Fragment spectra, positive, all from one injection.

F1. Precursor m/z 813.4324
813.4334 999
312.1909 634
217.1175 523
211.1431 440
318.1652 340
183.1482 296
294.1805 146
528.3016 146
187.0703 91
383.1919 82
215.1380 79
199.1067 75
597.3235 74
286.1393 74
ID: C36H61N8O13+; most likely C36H60N8O13 as [M+H]+. No structure assigned. It comes off at 266 s.
Assigned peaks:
813.4334: C36H61N8O13+ (precursor)
294.1805: C15H24N3O3+
183.1482: C10H19N2O+

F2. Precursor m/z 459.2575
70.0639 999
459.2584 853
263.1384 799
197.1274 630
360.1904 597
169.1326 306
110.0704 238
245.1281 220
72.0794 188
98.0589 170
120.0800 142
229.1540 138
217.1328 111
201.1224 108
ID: C24H35N4O5+; most likely C24H34N4O5 as [M+H]+. No structure assigned. Class: Polypeptides. It comes off at 266 s.
Candidates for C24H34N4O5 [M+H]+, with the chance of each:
CC(C)C(N)C(=O)N1CCCC1C(=O)NC(Cc1ccccc1)C(=O)N1CCCC1C(=O)O (in silico) (0.16)
CC(C)C(N)C(=O)N1CCCC1C(=O)N1CCCC1C(=O)NC(Cc1ccccc1)C(=O)O (in silico) (0.04)
not listed (0.80)
Assigned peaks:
459.2584: C24H35N4O5+ (precursor)
360.1904: C19H26N3O4+
263.1384: C14H19N2O3+
245.1281: C14H17N2O2+
229.1540: C11H21N2O3+
217.1328: C13H17N2O+
201.1224: C9H17N2O3+
197.1274: C10H17N2O2+
169.1326: C9H17N2O+
120.0800: C8H10N+
110.0704: C5H8N3+
98.0589: C5H8NO+
72.0794: C4H10N+
70.0639: C4H8N+

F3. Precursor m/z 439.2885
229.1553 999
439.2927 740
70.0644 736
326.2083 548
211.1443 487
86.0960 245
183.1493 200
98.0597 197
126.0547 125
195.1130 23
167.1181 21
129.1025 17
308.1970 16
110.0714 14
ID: C22H39N4O5+; most likely C22H38N4O5 as [M+H]+. No structure assigned. Class: Polypeptides. It comes off at 268 s.
Candidates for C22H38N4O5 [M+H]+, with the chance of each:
CC(C)CC(N)C(=O)N1CCCC1C(=O)N1CCCC1C(=O)NC(CC(C)C)C(=O)O (0.04)
CCC(C)C(NC(=O)C1CCCN1C(=O)C1CCCN1C(=O)C(N)CC(C)C)C(=O)O (in silico) (0.04)
CCC(C)C(N)C(=O)N1CCCC1C(=O)N1CCCC1C(=O)NC(C(=O)O)C(C)CC (in silico) (0.03)
CCC(C)C(N)C(=O)N1CCCC1C(=O)N1CCCC1C(=O)NC(CC(C)C)C(=O)O (in silico) (0.03)
not listed (0.86)
Assigned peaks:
439.2927: C22H39N4O5+ (precursor)
229.1553: C11H21N2O3+
211.1443: C11H19N2O2+
183.1493: C10H19N2O+
126.0547: C6H8NO2+
98.0597: C5H8NO+
86.0960: C5H12N+
70.0644: C4H8N+

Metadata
Source: Burkholderia dolosa
MS platform: impact II
Time: 24 h
Medium: LB
Treatment: untreated control
Strain: AU0645
Extract: solid-phase extraction
Project: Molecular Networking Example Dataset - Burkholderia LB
Keywords: Burkholderia, ornibactin
